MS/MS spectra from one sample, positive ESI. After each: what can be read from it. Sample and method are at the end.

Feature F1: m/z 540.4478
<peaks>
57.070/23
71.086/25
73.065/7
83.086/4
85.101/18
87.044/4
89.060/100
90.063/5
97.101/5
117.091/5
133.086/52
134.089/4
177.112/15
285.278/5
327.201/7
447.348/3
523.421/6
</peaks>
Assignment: Ion C28H62NO8+, likely [M+NH4]+ of C28H58O8; structure open. Class: Organooxygen compounds. It comes off at 5.8 min.
Ranked candidates for C28H58O8 [M+NH4]+: CCCCCCCCCCCCCCOCCOCCOCCOCCOCCOCCOCCO (48%) | none of these (52%)
Peaks: 57.070: C4H9+ | 71.086: C5H11+ | 73.065: C4H9O+ | 83.086: C6H11+ | 85.101: C6H13+ | 87.044: C4H7O2+ | 97.101: C7H13+ | 117.091: C6H13O2+ | 285.278: C18H37O2+ | 327.201: C14H31O8+ | 523.421: C28H59O8+ (loss of NH3)

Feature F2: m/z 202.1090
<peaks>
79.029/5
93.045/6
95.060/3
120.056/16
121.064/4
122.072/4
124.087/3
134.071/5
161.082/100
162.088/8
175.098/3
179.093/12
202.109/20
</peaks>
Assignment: Composition C10H12N5+; not identified further. It comes off at 6.0 min.
Peaks: 79.029: C4H3N2+ (loss of C6H9N3) | 93.045: C5H5N2+ (loss of C5H7N3) | 120.056: C6H6N3+ (loss of C4H6N2) | 122.072: C6H8N3+ (loss of C4H4N2) | 134.071: C7H8N3+ (loss of C3H4N2) | 161.082: C8H9N4+ (loss of C2H3N) | 202.109: C10H12N5+ (precursor)

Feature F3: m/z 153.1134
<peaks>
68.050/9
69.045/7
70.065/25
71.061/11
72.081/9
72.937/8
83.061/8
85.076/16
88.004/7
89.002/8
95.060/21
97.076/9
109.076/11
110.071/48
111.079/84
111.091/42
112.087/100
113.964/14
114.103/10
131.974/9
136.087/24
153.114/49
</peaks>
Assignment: Composition C7H13N4+; not identified further. It comes off at 5.7 min.
Peaks: 68.050: C4H6N+ (loss of C3H7N3) | 69.045: C3H5N2+ (loss of C4H8N2) | 70.065: C4H8N+ (loss of C3H5N3) | 71.061: C3H7N2+ (loss of C4H6N2) | 72.081: C4H10N+ (loss of C3H3N3) | 83.061: C4H7N2+ (loss of C3H6N2) | 85.076: C4H9N2+ (loss of C3H4N2) | 95.060: C5H7N2+ (loss of C2H6N2) | 97.076: C5H9N2+ (loss of C2H4N2) | 109.076: C6H9N2+ (loss of CH4N2) | 110.071: C5H8N3+ (loss of C2H5N) | 111.091: C6H11N2+ (loss of CH2N2) | 112.087: C5H10N3+ (loss of C2H3N) | 114.103: C5H12N3+ (loss of C2HN) | 136.087: C7H10N3+ (loss of NH3) | 153.114: C7H13N4+ (precursor)

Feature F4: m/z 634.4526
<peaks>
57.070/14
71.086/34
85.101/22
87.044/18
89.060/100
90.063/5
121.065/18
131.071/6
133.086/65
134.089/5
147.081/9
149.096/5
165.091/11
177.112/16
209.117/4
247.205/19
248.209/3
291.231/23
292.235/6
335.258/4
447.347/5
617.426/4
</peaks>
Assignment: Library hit: Nonoxynol-9; C33H60O10; [M+NH4]+; CCCCCCCCCc1ccc(OCCOCCOCCOCCOCCOCCOCCOCCOCCO)cc1. (Benzenoids > Phenol ethers). It comes off at 5.4 min.
Peaks: 57.070: C4H9+ from *CCCC | 71.086: C5H11+ from *CCCCC | 85.101: C6H13+ from *CCCCCC | 87.044: C4H7O2+ | 89.060: C4H9O2+ from *CCOCCO | 121.065: C8H9O+ | 131.071: C6H11O3+ | 133.086: C6H13O3+ from *CCOCCOCCO | 147.081: C10H11O+ | 149.096: C10H13O+ | 165.091: C10H13O2+ | 177.112: C8H17O4+ from *CCOCCOCCOCCO | 209.117: C12H17O3+ | 247.205: C17H27O+ from *CCOc1ccc(CCCCCCCCC)cc1 | 291.231: C19H31O2+ from *CCOCCOc1ccc(CCCCCCCCC)cc1 | 335.258: C21H35O3+ from *CCOCCOCCOc1ccc(CCCCCCCCC)cc1 | 617.426: C33H61O10+ (loss of NH3)

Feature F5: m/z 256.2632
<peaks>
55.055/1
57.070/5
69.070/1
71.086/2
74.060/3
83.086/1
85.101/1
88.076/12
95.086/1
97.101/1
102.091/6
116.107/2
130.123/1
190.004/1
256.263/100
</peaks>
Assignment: [M+H]+, C16H33NO, CCCCCCCCCCCCCCCC(N)=O, Palmitamide [level 2] Chain isomers are possible. Belongs to Fatty Acyls. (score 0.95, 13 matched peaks). It comes off at 5.7 min.
Peaks: 55.055: C4H7+ | 57.070: C4H9+ (loss of C12H25NO) | 69.070: C5H9+ (loss of C11H25NO) | 71.086: C5H11+ (loss of C11H23NO) | 74.060: C3H8NO+ (loss of C13H26) | 83.086: C6H11+ (loss of C10H23NO) | 85.101: C6H13+ (loss of C10H21NO) | 88.076: C4H10NO+ (loss of C12H24) | 95.086: C7H11+ (loss of C9H23NO) | 97.101: C7H13+ (loss of C9H21NO) | 102.091: C5H12NO+ (loss of C11H22) | 116.107: C6H14NO+ (loss of C10H20) | 130.123: C7H16NO+ (loss of C9H18) | 256.263: C16H34NO+ (precursor)

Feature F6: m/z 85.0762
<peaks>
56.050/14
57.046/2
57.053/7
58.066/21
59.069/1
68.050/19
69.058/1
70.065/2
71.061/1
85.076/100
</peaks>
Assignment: Composition C4H9N2+; not identified further. It comes off at 6.0 min.
Peaks: 56.050: C3H6N+ (loss of CH3N) | 57.046: C2H5N2+ (loss of C2H4) | 58.066: C3H8N+ (loss of HCN) | 68.050: C4H6N+ (loss of NH3) | 71.061: C3H7N2+ (loss of CH2) | 85.076: C4H9N2+ (precursor)

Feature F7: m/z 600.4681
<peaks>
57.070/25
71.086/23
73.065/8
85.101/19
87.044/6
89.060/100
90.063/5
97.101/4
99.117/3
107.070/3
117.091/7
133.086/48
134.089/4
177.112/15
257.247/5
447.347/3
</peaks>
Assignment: Putatively Polidocanol (C30H62O10, [M+NH4]+): CCCCCCCCCCCCOCCOCCOCCOCCOCCOCCOCCOCCOCCO Chain isomers are possible. Belongs to Organic oxygen compounds > Organooxygen compounds. It comes off at 5.5 min.
Peaks: 57.070: C4H9+ | 71.086: C5H11+ | 73.065: C4H9O+ | 85.101: C6H13+ | 87.044: C4H7O2+ | 89.060: C4H9O2+ | 97.101: C7H13+ | 99.117: C7H15+ | 107.070: C4H11O3+ | 117.091: C6H13O2+ | 133.086: C6H13O3+ | 177.112: C8H17O4+ | 257.247: C16H33O2+

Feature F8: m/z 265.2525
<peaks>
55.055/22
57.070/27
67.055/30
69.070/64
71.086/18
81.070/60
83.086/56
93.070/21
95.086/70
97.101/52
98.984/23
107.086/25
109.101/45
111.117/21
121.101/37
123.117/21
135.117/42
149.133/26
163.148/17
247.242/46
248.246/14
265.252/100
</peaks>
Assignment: Composition C18H33O+; not identified further. Class: Fatty Acyls. It comes off at 5.5 min.
Peaks: 55.055: C4H7+ | 57.070: C4H9+ | 67.055: C5H7+ (loss of C13H26O) | 69.070: C5H9+ (loss of C13H24O) | 71.086: C5H11+ (loss of C13H22O) | 81.070: C6H9+ (loss of C12H24O) | 83.086: C6H11+ (loss of C12H22O) | 93.070: C7H9+ (loss of C11H24O) | 95.086: C7H11+ (loss of C11H22O) | 97.101: C7H13+ (loss of C11H20O) | 107.086: C8H11+ (loss of C10H22O) | 109.101: C8H13+ (loss of C10H20O) | 111.117: C8H15+ (loss of C10H18O) | 121.101: C9H13+ (loss of C9H20O) | 123.117: C9H15+ (loss of C9H18O) | 135.117: C10H15+ (loss of C8H18O) | 149.133: C11H17+ (loss of C7H16O) | 163.148: C12H19+ (loss of C6H14O) | 247.242: C18H31+ (loss of H2O) | 265.252: C18H33O+ (precursor)

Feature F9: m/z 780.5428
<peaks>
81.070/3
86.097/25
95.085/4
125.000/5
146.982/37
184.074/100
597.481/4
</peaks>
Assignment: Unassigned. It comes off at 5.8 min.

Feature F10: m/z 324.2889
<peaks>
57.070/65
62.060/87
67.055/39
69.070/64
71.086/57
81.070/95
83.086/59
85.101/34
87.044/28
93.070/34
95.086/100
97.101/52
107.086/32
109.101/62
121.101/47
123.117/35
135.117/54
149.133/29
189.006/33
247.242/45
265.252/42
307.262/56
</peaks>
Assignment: N-acylethanolamine; NAE 18:2; C20H37NO2; [M+H]+. It comes off at 5.5 min.
Peaks: 57.070: C4H9+ | 62.060: C2H8NO+ | 67.055: C5H7+ | 69.070: C5H9+ | 71.086: C5H11+ | 81.070: C6H9+ | 83.086: C6H11+ | 85.101: C6H13+ | 87.044: C4H7O2+ | 93.070: C7H9+ | 95.086: C7H11+ | 97.101: C7H13+ | 107.086: C8H11+ | 109.101: C8H13+ | 121.101: C9H13+ | 123.117: C9H15+ | 135.117: C10H15+ (loss of C10H23NO2) | 149.133: C11H17+ (loss of C9H21NO2) | 247.242: C18H31+ (loss of C2H7NO2) | 265.252: C18H33O+ (loss of C2H5NO) | 307.262: C20H35O2+ (loss of NH3)

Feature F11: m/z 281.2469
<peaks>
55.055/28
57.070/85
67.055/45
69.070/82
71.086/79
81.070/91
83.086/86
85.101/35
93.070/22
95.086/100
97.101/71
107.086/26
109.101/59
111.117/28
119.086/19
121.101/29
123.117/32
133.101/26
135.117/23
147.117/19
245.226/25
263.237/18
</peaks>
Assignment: Composition C18H33O2+; not identified further. Class: Fatty Acyls. It comes off at 5.5 min.
Peaks: 55.055: C4H7+ | 57.070: C4H9+ | 67.055: C5H7+ | 69.070: C5H9+ | 71.086: C5H11+ | 81.070: C6H9+ | 83.086: C6H11+ (loss of C12H22O2) | 85.101: C6H13+ (loss of C12H20O2) | 93.070: C7H9+ (loss of C11H24O2) | 95.086: C7H11+ (loss of C11H22O2) | 97.101: C7H13+ (loss of C11H20O2) | 107.086: C8H11+ (loss of C10H22O2) | 109.101: C8H13+ (loss of C10H20O2) | 111.117: C8H15+ (loss of C10H18O2) | 119.086: C9H11+ (loss of C9H22O2) | 121.101: C9H13+ (loss of C9H20O2) | 123.117: C9H15+ (loss of C9H18O2) | 133.101: C10H13+ (loss of C8H20O2) | 135.117: C10H15+ (loss of C8H18O2) | 147.117: C11H15+ (loss of C7H18O2) | 245.226: C18H29+ (loss of 2 H2O) | 263.237: C18H31O+ (loss of H2O)

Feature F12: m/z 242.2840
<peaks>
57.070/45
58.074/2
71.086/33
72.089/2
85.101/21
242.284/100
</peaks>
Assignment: Composition C16H36N+; not identified further. Class: Organonitrogen compounds. It comes off at 5.6 min.
Peaks: 57.070: C4H9+ (loss of C12H27N) | 71.086: C5H11+ (loss of C11H25N) | 85.101: C6H13+ (loss of C10H23N) | 242.284: C16H36N+ (precursor)

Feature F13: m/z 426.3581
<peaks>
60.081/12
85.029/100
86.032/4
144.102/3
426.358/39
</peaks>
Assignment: Composition C25H48NO4+; not identified further. Class: Fatty Acyls. It comes off at 5.3 min.
Peaks: 60.081: C3H10N+ | 85.029: C4H5O2+ | 426.358: C25H48NO4+ (precursor)

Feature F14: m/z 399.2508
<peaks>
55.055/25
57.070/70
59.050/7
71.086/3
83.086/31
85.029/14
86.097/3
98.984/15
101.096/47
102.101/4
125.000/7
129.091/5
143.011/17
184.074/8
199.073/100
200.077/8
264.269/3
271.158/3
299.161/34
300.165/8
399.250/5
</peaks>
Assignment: [M+H]+ of C18H39O7P: Tri(butoxyethyl)phosphate, CCCCOCCOP(=O)(OCCOCCCC)OCCOCCCC. Class: Organic phosphoric acids and derivatives. It comes off at 5.3 min.
Ranked candidates for C18H39O7P [M+H]+: Tri(butoxyethyl)phosphate, CCCCOCCOP(=O)(OCCOCCCC)OCCOCCCC (95%) | none of these (5%)
Peaks: 55.055: C4H7+ | 57.070: C4H9+ from *CCCC | 59.050: C3H7O+ | 83.086: C6H11+ | 85.029: C4H5O2+ | 98.984: H4O4P+ | 101.096: C6H13O+ from *CCOCCCC | 125.000: C2H6O4P+ | 129.091: C7H13O2+ | 143.011: C2H8O5P+ | 199.073: C6H16O5P+ | 299.161: C12H28O6P+ from *OP(=O)(OCCOCCCC)OCCOCCCC | 399.250: C18H40O7P+ (precursor)

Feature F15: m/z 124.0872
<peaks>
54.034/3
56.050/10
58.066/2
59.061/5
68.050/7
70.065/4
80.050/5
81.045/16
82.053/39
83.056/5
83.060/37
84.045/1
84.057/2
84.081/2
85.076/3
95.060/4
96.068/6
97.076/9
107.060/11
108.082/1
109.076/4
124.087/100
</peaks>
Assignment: Composition C6H10N3+; not identified further. It comes off at 5.6 min.
Peaks: 54.034: C3H4N+ (loss of C3H6N2) | 56.050: C3H6N+ (loss of C3H4N2) | 58.066: C3H8N+ (loss of C3H2N2) | 59.061: C2H7N2+ (loss of C4H3N) | 68.050: C4H6N+ (loss of C2H4N2) | 70.065: C4H8N+ (loss of C2H2N2) | 80.050: C5H6N+ (loss of CH4N2) | 81.045: C4H5N2+ (loss of C2H5N) | 83.060: C4H7N2+ (loss of C2H3N) | 84.057: C3H6N3+ (loss of C3H4) | 84.081: C5H10N+ (loss of CN2) | 85.076: C4H9N2+ (loss of C2HN) | 95.060: C5H7N2+ (loss of CH3N) | 97.076: C5H9N2+ (loss of HCN) | 107.060: C6H7N2+ (loss of NH3) | 124.087: C6H10N3+ (precursor)

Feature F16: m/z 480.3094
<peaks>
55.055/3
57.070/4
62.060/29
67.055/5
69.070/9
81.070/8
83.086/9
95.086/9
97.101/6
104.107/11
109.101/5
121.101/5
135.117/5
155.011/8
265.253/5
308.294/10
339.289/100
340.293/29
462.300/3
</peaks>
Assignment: Level 3: LPE 18:1 | C23H46NO7P | [M+H]+. It comes off at 5.2 min.
Peaks: 62.060: C2H8NO+ | 67.055: C5H7+ | 69.070: C5H9+ | 81.070: C6H9+ | 83.086: C6H11+ | 95.086: C7H11+ | 97.101: C7H13+ | 109.101: C8H13+ | 121.101: C9H13+ | 135.117: C10H15+ | 155.011: C3H8O5P+ | 265.253: C18H33O+ | 308.294: C20H38NO+ (loss of C3H9O6P) | 339.289: C21H39O3+ (loss of C2H8NO4P)

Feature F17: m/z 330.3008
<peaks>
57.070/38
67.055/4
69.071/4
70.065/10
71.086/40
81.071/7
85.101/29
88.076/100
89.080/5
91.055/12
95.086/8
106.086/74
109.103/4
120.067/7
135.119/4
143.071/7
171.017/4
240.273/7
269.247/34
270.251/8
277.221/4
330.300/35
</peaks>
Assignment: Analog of Lauryl diethanolamide (CCCCCCCCCCCC(=O)N(CCO)CCO); mass difference +42.0470, +C3H6. That gives C19H39NO3 ([M+H]+). Suggests C3H6 more (longer chain). The formula is firmer than the structure. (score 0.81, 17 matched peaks). It comes off at 5.3 min.
Peaks: 57.070: C4H9+ | 67.055: C5H7+ | 69.071: C5H9+ | 70.065: C4H8N+ | 71.086: C5H11+ | 81.071: C6H9+ | 85.101: C6H13+ | 88.076: C4H10NO+ | 95.086: C7H11+ | 106.086: C4H12NO2+ | 269.247: C17H33O2+ (loss of C2H7NO) | 330.300: C19H40NO3+ (precursor)

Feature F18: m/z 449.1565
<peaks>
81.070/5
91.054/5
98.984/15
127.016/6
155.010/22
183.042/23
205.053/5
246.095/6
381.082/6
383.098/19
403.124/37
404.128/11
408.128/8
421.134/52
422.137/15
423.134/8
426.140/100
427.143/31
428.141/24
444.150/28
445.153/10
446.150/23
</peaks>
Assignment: Unknown. It comes off at 5.3 min.

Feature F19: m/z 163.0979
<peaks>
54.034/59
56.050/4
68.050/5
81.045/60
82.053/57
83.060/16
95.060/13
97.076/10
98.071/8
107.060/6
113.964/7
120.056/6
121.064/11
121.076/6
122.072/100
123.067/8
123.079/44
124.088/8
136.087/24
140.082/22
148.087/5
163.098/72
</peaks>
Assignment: Composition C8H11N4+; not identified further. It comes off at 5.9 min.
Peaks: 54.034: C3H4N+ (loss of C5H7N3) | 56.050: C3H6N+ (loss of C5H5N3) | 68.050: C4H6N+ (loss of C4H5N3) | 81.045: C4H5N2+ (loss of C4H6N2) | 83.060: C4H7N2+ (loss of C4H4N2) | 95.060: C5H7N2+ (loss of C3H4N2) | 97.076: C5H9N2+ (loss of C3H2N2) | 98.071: C4H8N3+ (loss of C4H3N) | 107.060: C6H7N2+ (loss of C2H4N2) | 120.056: C6H6N3+ (loss of C2H5N) | 121.064: C6H7N3+• | 121.076: C7H9N2+ (loss of CH2N2) | 122.072: C6H8N3+ (loss of C2H3N) | 123.067: C5H7N4+ (loss of C3H4) | 123.079: C6H9N3+• | 136.087: C7H10N3+ (loss of HCN) | 163.098: C8H11N4+ (precursor)

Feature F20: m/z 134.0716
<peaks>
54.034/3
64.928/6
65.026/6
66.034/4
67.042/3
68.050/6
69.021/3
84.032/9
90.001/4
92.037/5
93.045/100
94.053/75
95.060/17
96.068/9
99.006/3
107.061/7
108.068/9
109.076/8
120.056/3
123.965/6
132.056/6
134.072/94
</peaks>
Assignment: Composition C7H8N3+; not identified further. It comes off at 6.0 min.
Peaks: 68.050: C4H6N+ (loss of C3H2N2) | 93.045: C5H5N2+ (loss of C2H3N) | 94.053: C5H6N2+• | 95.060: C5H7N2+ (loss of C2HN) | 107.061: C6H7N2+ (loss of HCN) | 134.072: C7H8N3+ (precursor)

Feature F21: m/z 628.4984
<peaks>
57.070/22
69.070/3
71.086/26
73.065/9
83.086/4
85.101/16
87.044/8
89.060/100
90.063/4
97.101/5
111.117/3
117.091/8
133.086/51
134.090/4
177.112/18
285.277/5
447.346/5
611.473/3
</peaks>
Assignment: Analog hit: Polidocanol | CCCCCCCCCCCCOCCOCCOCCOCCOCCOCCOCCOCCOCCO | [M+NH4]+ | delta +28.0313 | +C2H4. Likely C32H66O10, observed as [M+NH4]+. Most simply C2H4 more (chain two carbons longer, or two methyls), position undetermined. It comes off at 5.8 min.
Peaks: 57.070: C4H9+ | 69.070: C5H9+ | 71.086: C5H11+ | 73.065: C4H9O+ | 83.086: C6H11+ | 85.101: C6H13+ | 87.044: C4H7O2+ | 89.060: C4H9O2+ | 97.101: C7H13+ | 111.117: C8H15+ | 117.091: C6H13O2+ | 133.086: C6H13O3+ | 177.112: C8H17O4+ | 285.277: C18H37O2+ | 611.473: C32H67O10+ (loss of NH3)

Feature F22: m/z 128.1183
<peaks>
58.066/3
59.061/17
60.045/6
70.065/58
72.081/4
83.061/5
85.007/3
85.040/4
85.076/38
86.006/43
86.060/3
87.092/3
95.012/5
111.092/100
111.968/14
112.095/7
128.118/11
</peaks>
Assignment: Composition C6H14N3+; not identified further. It comes off at 5.6 min.
Ranked candidates for C6H13N3 [M+H]+: 2-(2-methyl-4,5-dihydroimidazol-1-yl)ethanamine, CC1=NCCN1CCN (10%) | none of these (90%)
Peaks: 59.061: C2H7N2+ (loss of C4H7N) | 70.065: C4H8N+ (loss of C2H6N2) | 72.081: C4H10N+ (loss of C2H4N2) | 83.061: C4H7N2+ (loss of C2H7N) | 85.076: C4H9N2+ (loss of C2H5N) | 111.092: C6H11N2+ (loss of NH3) | 128.118: C6H14N3+ (precursor)

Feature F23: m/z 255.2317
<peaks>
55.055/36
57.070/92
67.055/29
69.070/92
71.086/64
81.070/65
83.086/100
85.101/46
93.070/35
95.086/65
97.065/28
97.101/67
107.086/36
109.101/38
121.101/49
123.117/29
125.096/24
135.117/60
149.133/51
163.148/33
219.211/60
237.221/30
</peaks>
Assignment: Composition C16H31O2+; not identified further. Class: Fatty Acyls. It comes off at 5.4 min.
Peaks: 55.055: C4H7+ | 57.070: C4H9+ (loss of C12H22O2) | 67.055: C5H7+ (loss of C11H24O2) | 69.070: C5H9+ (loss of C11H22O2) | 71.086: C5H11+ (loss of C11H20O2) | 81.070: C6H9+ (loss of C10H22O2) | 83.086: C6H11+ (loss of C10H20O2) | 85.101: C6H13+ (loss of C10H18O2) | 93.070: C7H9+ (loss of C9H22O2) | 95.086: C7H11+ (loss of C9H20O2) | 97.065: C6H9O+ (loss of C10H22O) | 97.101: C7H13+ (loss of C9H18O2) | 107.086: C8H11+ (loss of C8H20O2) | 109.101: C8H13+ (loss of C8H18O2) | 121.101: C9H13+ (loss of C7H18O2) | 123.117: C9H15+ (loss of C7H16O2) | 125.096: C8H13O+ (loss of C8H18O) | 135.117: C10H15+ (loss of C6H16O2) | 219.211: C16H27+ (loss of 2 H2O) | 237.221: C16H29O+ (loss of H2O)

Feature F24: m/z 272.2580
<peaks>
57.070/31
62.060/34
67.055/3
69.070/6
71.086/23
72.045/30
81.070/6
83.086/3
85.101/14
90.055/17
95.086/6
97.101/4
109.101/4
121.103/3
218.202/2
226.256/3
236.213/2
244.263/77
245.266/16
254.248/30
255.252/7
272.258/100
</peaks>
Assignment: N-acylethanolamine; NAE 14:0; C16H33NO2; [M+H]+. Branching and the place of the chain on the backbone are not determined. It comes off at 5.4 min.
Peaks: 57.070: C4H9+ | 62.060: C2H8NO+ | 69.070: C5H9+ | 71.086: C5H11+ | 72.045: C3H6NO+ | 81.070: C6H9+ (loss of C10H25NO2) | 83.086: C6H11+ (loss of C10H23NO2) | 85.101: C6H13+ (loss of C10H21NO2) | 90.055: C3H8NO2+ (loss of C13H26) | 95.086: C7H11+ (loss of C9H23NO2) | 97.101: C7H13+ (loss of C9H21NO2) | 109.101: C8H13+ (loss of C8H21NO2) | 244.263: C15H34NO+ (loss of CO) | 254.248: C16H32NO+ (loss of H2O) | 272.258: C16H34NO2+ (precursor)

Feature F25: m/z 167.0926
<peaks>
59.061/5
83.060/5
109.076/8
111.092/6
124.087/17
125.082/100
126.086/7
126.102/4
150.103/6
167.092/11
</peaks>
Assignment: Ion C7H11N4O+, likely [M+H]+ of C7H10N4O; structure open. Class: Organonitrogen compounds. It comes off at 5.7 min.
Ranked candidates for C7H10N4O [M+H]+: CC(=O)Nc1nc(C)nc(C)n1 (in silico) (6%) | CC(=O)Nc1nnc(C)c(C)n1 (in silico) (5%) | N-[6-(methylamino)pyrimidin-4-yl]acetamide, CNc1cc(NC(C)=O)ncn1 (4%) | none of these (85%)
Peaks: 59.061: C2H7N2+ (loss of C5H4N2O) | 83.060: C4H7N2+ (loss of C3H4N2O) | 109.076: C6H9N2+ (loss of CH2N2O) | 111.092: C6H11N2+ (loss of CN2O) | 124.087: C6H10N3+ (loss of HNCO) | 125.082: C5H9N4+ (loss of C2H2O) | 167.092: C7H11N4O+ (precursor)

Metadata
Species: Mus musculus
Instrument: Q-Exactive
Preparation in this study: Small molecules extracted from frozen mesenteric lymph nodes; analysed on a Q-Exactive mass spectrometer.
This injection: genotype: LDLR knockout; material: mesenteric lymph node; medium: high-fat diet
Title: Mouse Mesenteric Lymph Node Metabolites
